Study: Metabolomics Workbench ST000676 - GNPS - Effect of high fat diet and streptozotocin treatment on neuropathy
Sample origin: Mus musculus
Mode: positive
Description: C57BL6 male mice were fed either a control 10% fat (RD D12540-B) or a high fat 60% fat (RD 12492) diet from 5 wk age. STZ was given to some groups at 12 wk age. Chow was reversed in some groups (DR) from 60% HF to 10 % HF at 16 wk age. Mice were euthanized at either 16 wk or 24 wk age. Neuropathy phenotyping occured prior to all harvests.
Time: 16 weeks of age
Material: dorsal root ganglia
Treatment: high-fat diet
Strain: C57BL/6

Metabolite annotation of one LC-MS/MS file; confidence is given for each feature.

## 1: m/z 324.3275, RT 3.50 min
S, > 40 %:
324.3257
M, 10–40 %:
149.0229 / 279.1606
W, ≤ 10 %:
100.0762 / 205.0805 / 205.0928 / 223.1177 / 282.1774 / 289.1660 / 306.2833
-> No annotation.

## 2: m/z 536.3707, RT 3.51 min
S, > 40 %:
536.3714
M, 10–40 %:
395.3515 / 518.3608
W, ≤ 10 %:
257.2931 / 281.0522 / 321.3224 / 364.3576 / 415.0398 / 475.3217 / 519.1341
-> [M+H]+ of LPE 22:1, C27H54NO7P (rule-based lipid annotation). Double-bond position and branching are not determined.
Peak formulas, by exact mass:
  364.3576 C24H46NO+
  395.3515 C25H47O3+
  518.3608 C27H53NO6P+
  536.3714 C27H55NO7P+ (precursor)

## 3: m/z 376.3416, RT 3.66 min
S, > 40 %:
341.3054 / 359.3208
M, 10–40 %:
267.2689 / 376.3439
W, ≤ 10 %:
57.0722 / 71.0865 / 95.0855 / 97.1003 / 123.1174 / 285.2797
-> Likely formula C21H42O4 ([M+NH4]+, ion C21H46NO4+). Likely class: Glycerolipids. Confidence 1.00.
Peak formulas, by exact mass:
  267.2689 C18H35O+
  285.2797 C18H37O2+
  341.3054 C21H41O3+
  376.3439 C21H46NO4+ (precursor)

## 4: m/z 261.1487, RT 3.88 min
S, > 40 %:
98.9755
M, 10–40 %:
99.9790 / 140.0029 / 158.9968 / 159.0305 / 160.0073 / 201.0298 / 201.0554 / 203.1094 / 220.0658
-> No confident match or formula.

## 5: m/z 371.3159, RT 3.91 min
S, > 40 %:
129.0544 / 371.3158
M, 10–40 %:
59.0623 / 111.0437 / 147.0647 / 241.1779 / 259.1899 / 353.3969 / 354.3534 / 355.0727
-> The ion is C22H43O4+. Confidence 0.98.
Peak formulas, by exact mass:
  111.0437 C6H7O2+
  129.0544 C6H9O3+
  147.0647 C6H11O4+
  241.1779 C14H25O3+
  259.1899 C14H27O4+
  371.3158 C22H43O4+ (precursor)

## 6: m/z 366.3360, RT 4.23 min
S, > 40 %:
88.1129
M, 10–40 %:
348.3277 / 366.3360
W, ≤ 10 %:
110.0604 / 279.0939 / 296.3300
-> The ion is C23H44NO2+. Confidence 0.99.
Ranked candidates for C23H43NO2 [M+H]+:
  N-pentyl-11-[(2S,3R)-3-pentyloxiran-2-yl]undec-9-enamide, CCCCCNC(=O)CCCCCCCC=CCC1OC1CCCCC (23%)
  none of these (77%)
Peak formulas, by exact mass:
  88.1129 C5H14N+
  348.3277 C23H42NO+
  366.3360 C23H44NO2+ (precursor)

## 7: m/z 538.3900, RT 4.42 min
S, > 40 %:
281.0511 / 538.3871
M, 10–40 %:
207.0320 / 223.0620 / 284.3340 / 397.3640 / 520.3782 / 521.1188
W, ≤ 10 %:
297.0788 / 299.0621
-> Lipid: LPE 22:0 (C27H56NO7P, [M+H]+).
Peak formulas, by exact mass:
  520.3782 C27H55NO6P+
  538.3871 C27H57NO7P+ (precursor)

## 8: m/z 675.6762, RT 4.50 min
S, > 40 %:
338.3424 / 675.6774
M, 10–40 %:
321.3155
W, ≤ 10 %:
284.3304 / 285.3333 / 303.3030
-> The ion is C44H87N2O2+. Likely class: Fatty Acyls. Confidence 0.98.
Peak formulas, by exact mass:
  284.3304 C19H42N+
  303.3030 C22H39+
  321.3155 C22H41O+
  338.3424 C22H44NO+
  675.6774 C44H87N2O2+ (precursor)

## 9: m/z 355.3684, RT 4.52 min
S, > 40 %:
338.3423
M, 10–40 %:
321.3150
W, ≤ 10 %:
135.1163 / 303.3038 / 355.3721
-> The ion is C22H47N2O+. Confidence 0.97.
Peak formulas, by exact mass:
  338.3423 C22H44NO+
  355.3721 C22H47N2O+ (precursor)

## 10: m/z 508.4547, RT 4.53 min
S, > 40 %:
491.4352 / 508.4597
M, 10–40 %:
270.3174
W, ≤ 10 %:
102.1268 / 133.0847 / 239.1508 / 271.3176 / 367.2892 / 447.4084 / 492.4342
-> Unassigned.

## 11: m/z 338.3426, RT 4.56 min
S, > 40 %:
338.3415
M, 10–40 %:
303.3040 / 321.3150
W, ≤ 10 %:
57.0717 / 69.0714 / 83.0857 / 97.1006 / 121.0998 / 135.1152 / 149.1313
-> The ion is C22H44NO+. Likely class: Fatty Acyls. Confidence 1.00.
Peak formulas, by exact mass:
  83.0857 C6H11+
  97.1006 C7H13+
  149.1313 C11H17+
  303.3040 C22H39+
  321.3150 C22H41O+
  338.3415 C22H44NO+ (precursor)

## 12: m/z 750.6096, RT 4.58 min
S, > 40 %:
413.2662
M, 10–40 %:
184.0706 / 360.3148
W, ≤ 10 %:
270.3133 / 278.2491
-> Unknown.

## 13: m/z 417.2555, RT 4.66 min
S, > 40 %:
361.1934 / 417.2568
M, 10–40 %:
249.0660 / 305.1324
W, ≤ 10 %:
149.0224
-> Likely formula C25H37O3P ([M+H]+, ion C25H38O3P+). Likely class: Benzene and substituted derivatives. Confidence 0.90.
Ranked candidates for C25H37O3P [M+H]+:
  CC(C)(C)c1ccc(OP(C)(=O)Oc2ccc(C(C)(C)C)cc2C(C)(C)C)cc1 (in silico) (8%)
  Cc1ccc(OP(O)Oc2ccc(C(C)(C)C)cc2C(C)(C)C)c(C(C)(C)C)c1 (5%)
  Cc1cc(C(C)(C)C)ccc1OP(O)Oc1ccc(C(C)(C)C)cc1C(C)(C)C (4%)
  none of these (83%)
Peak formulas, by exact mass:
  249.0660 C13H14O3P+
  361.1934 C21H30O3P+
  417.2568 C25H38O3P+ (precursor)

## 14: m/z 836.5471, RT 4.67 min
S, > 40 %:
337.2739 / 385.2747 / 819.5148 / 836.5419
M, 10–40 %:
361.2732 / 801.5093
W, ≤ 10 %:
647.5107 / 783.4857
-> Likely formula C46H75O10P ([M+NH4]+, ion C46H79NO10P+). Confidence 0.99.
Peak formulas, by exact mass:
  337.2739 C21H37O3+
  361.2732 C23H37O3+
  385.2747 C25H37O3+
  801.5093 C46H74O9P+
  819.5148 C46H76O10P+
  836.5419 C46H79NO10P+ (precursor)

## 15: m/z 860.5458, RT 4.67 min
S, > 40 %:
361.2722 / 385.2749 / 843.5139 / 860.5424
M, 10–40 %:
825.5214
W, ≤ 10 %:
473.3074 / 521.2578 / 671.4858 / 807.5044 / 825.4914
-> Ion formula probably C48H79NO10P+.
Peak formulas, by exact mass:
  361.2722 C23H37O3+
  385.2749 C25H37O3+
  843.5139 C48H76O10P+
  860.5424 C48H79NO10P+ (precursor)

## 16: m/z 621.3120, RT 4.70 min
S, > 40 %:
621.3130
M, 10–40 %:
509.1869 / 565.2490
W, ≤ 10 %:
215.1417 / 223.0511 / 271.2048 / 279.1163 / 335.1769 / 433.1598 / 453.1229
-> Likely formula C33H50O7P2 ([M+H]+, ion C33H51O7P2+). Likely class: Benzene and substituted derivatives. Confidence 0.93.
Ranked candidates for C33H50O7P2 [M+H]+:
  CC(C)(C)c1ccc(OP2OCC3(CO2)COP(=O)(Oc2ccc(C(C)(C)C)cc2C(C)(C)C)OC3)c(C(C)(C)C)c1 (30%)
  CC(C)(C)c1ccc(OP2(=O)OCC3(CO2)COP(=O)(c2ccc(C(C)(C)C)cc2C(C)(C)C)OC3)c(C(C)(C)C)c1 (in silico) (4%)
  none of these (66%)
Peak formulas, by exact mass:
  215.1417 C15H19O+
  223.0511 C11H12O3P+
  271.2048 C19H27O+
  453.1229 C21H27O7P2+
  509.1869 C25H35O7P2+
  565.2490 C29H43O7P2+
  621.3130 C33H51O7P2+ (precursor)

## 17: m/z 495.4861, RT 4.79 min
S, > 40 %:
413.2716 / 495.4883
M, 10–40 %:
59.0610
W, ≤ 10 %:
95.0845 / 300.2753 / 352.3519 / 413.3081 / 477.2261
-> No confident match or formula.

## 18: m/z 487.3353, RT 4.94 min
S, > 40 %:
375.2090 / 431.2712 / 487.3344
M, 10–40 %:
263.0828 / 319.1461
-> Likely formula C30H47O3P ([M+H]+, ion C30H48O3P+). Likely class: Benzene and substituted derivatives. Confidence 0.98.
Ranked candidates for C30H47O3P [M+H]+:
  CCP(=O)(Oc1ccc(C(C)(C)C)cc1C(C)(C)C)Oc1ccc(C(C)(C)C)cc1C(C)(C)C (in silico) (8%)
  bis(2,4-ditert-butyl-6-methylphenyl) hydrogen phosphite, Cc1cc(C(C)(C)C)cc(C(C)(C)C)c1OP(O)Oc1c(C)cc(C(C)(C)C)cc1C(C)(C)C (6%)
  bis(2,4-ditert-butylphenyl) ethyl phosphite, CCOP(Oc1ccc(C(C)(C)C)cc1C(C)(C)C)Oc1ccc(C(C)(C)C)cc1C(C)(C)C (4%)
  bis(2,6-ditert-butyl-4-methylphenyl) hydrogen phosphite, Cc1cc(C(C)(C)C)c(OP(O)Oc2c(C(C)(C)C)cc(C)cc2C(C)(C)C)c(C(C)(C)C)c1 (4%)
  none of these (78%)
Peak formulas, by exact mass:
  263.0828 C14H16O3P+
  319.1461 C18H24O3P+
  375.2090 C22H32O3P+
  431.2712 C26H40O3P+
  487.3344 C30H48O3P+ (precursor)

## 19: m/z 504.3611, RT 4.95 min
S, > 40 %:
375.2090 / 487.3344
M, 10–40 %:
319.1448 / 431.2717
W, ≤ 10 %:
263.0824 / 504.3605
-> The ion is C30H51NO3P+. This ion alone may not settle the call. Confidence 0.94.
Peak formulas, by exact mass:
  263.0824 C14H16O3P+
  319.1448 C18H24O3P+
  375.2090 C22H32O3P+
  431.2717 C26H40O3P+
  487.3344 C30H48O3P+
  504.3605 C30H51NO3P+ (precursor)

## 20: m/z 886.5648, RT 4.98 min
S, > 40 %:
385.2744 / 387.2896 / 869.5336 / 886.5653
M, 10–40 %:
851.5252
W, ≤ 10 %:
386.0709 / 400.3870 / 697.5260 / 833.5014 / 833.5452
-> Likely formula C50H77O10P ([M+NH4]+, ion C50H81NO10P+). Likely class: Glycerophospholipids. Confidence 0.98.
Peak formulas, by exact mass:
  385.2744 C25H37O3+
  387.2896 C25H39O3+
  851.5252 C50H76O9P+
  869.5336 C50H78O10P+
  886.5653 C50H81NO10P+ (precursor)

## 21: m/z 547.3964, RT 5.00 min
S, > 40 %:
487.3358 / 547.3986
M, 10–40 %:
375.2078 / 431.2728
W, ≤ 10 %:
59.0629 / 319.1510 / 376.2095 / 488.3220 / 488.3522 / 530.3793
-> Unknown.

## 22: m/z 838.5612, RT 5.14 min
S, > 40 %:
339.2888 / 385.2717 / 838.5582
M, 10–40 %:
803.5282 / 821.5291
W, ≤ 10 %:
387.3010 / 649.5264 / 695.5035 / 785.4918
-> Ion formula probably C46H81NO10P+.
Peak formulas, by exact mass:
  339.2888 C21H39O3+
  821.5291 C46H78O10P+
  838.5582 C46H81NO10P+ (precursor)

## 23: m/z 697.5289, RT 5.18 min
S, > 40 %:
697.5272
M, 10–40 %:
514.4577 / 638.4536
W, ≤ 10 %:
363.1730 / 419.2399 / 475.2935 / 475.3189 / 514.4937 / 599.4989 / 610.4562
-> Lipid SM 32:1;O2 (C37H75N2O6P, [M+Na]+); chains and positions are not fixed. Confidence 0.92.
Peak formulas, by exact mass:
  638.4536 C34H66NNaO6P+
  697.5272 C37H75N2NaO6P+ (precursor)

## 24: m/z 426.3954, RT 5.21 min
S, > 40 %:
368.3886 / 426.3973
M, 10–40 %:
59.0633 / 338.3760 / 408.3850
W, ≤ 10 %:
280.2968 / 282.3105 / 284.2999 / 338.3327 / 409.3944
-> No annotation.

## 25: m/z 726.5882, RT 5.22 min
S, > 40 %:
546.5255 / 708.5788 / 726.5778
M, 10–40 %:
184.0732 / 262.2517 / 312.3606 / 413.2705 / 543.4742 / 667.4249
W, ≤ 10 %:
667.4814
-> Likely formula C42H79NO8 ([M+H]+, ion C42H80NO8+). Confidence 0.92.
Peak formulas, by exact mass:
  184.0732 C9H12O4+•
  262.2517 C18H32N+
  312.3606 C21H46N+
  546.5255 C36H68NO2+
  708.5788 C42H78NO7+

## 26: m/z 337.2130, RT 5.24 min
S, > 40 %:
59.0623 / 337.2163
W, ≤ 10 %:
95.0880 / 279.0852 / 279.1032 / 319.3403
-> Unknown.

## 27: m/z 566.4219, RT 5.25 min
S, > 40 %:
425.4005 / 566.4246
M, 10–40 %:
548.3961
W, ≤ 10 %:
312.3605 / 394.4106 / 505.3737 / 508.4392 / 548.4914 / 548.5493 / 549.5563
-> LPE 24:0, C29H60NO7P, [M+H]+; lysophosphatidylethanolamine by its class-specific fragments.
Peak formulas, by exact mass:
  312.3605 C21H46N+
  425.4005 C27H53O3+

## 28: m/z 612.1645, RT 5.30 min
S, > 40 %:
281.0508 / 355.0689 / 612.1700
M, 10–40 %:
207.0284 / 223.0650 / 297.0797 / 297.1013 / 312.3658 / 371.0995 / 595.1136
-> No annotation.

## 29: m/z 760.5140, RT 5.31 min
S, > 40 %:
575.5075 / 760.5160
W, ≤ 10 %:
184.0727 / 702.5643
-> Level 3: PS 34:2 | C40H74NO10P | [M+H]+.

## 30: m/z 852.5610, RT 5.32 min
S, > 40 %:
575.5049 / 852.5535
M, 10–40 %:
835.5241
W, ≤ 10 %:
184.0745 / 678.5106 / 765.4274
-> Fragments are those of a phosphatidylinositol. Mass fits PI 34:2, C43H79O13P, as [M+NH4]+. Only the total of carbons and double bonds is known.
Peak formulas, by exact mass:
  575.5049 C37H67O4+
  852.5535 C43H83NO13P+ (precursor)

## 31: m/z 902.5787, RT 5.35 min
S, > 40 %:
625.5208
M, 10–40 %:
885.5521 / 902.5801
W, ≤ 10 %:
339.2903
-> Likely formula C47H81O13P ([M+NH4]+, ion C47H85NO13P+). Likely class: Glycerophospholipids. Confidence 1.00.
Peak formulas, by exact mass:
  339.2903 C21H39O3+
  885.5521 C47H82O13P+
  902.5801 C47H85NO13P+ (precursor)

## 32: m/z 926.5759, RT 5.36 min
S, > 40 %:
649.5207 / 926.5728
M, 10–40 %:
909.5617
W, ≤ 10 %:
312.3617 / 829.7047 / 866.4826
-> Level 3: PI 40:7 | C49H81O13P | [M+NH4]+. Only the total of carbons and double bonds is known.

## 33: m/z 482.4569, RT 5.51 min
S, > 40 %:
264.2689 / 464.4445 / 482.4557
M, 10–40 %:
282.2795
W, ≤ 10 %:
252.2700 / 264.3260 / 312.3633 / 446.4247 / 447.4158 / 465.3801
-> ceramide; Cer 18:1;O2/12:0; C30H59NO3; [M+H]+. Double-bond positions are not determined.
Peak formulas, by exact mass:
  252.2700 C17H34N+
  264.2689 C18H34N+
  282.2795 C18H36NO+
  312.3633 C21H46N+
  464.4445 C30H58NO2+
  482.4557 C30H60NO3+ (precursor)

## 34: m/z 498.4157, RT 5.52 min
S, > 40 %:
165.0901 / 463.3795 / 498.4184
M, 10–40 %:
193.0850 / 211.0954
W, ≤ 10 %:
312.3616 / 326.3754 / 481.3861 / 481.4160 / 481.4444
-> The ion is C29H56NO5+. Confidence 0.99.
Peak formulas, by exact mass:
  165.0901 C10H13O2+
  193.0850 C11H13O3+
  211.0954 C11H15O4+
  463.3795 C29H51O4+
  481.3861 C29H53O5+
  498.4184 C29H56NO5+ (precursor)

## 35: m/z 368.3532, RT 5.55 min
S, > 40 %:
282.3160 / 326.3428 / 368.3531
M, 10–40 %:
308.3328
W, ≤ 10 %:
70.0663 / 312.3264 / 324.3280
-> The ion is C23H46NO2+. Confidence 0.98.
Peak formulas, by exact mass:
  282.3160 C19H40N+
  308.3328 C21H42N+
  326.3428 C21H44NO+
  368.3531 C23H46NO2+ (precursor)

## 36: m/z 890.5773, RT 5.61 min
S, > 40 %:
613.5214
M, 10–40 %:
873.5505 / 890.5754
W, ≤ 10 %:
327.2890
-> The ion is C46H85NO13P+. Likely class: Glycerophospholipids. Confidence 0.99.
Peak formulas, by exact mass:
  327.2890 C20H39O3+
  873.5505 C46H82O13P+
  890.5754 C46H85NO13P+ (precursor)

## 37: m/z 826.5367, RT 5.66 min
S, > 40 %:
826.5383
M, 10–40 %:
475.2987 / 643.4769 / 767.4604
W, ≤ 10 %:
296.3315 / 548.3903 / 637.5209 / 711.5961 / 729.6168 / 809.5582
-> Likely formula C46H78NO8P ([M+Na]+, ion C46H78NNaO8P+). Likely class: Glycerophospholipids. Confidence 0.92.
Peak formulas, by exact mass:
  296.3315 C20H42N+
  475.2987 C28H44O4P+
  767.4604 C43H69NaO8P+
  826.5383 C46H78NNaO8P+ (precursor)

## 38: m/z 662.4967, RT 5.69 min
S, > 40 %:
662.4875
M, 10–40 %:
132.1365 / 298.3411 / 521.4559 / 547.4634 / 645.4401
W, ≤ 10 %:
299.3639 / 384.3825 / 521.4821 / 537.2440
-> No confident match or formula.
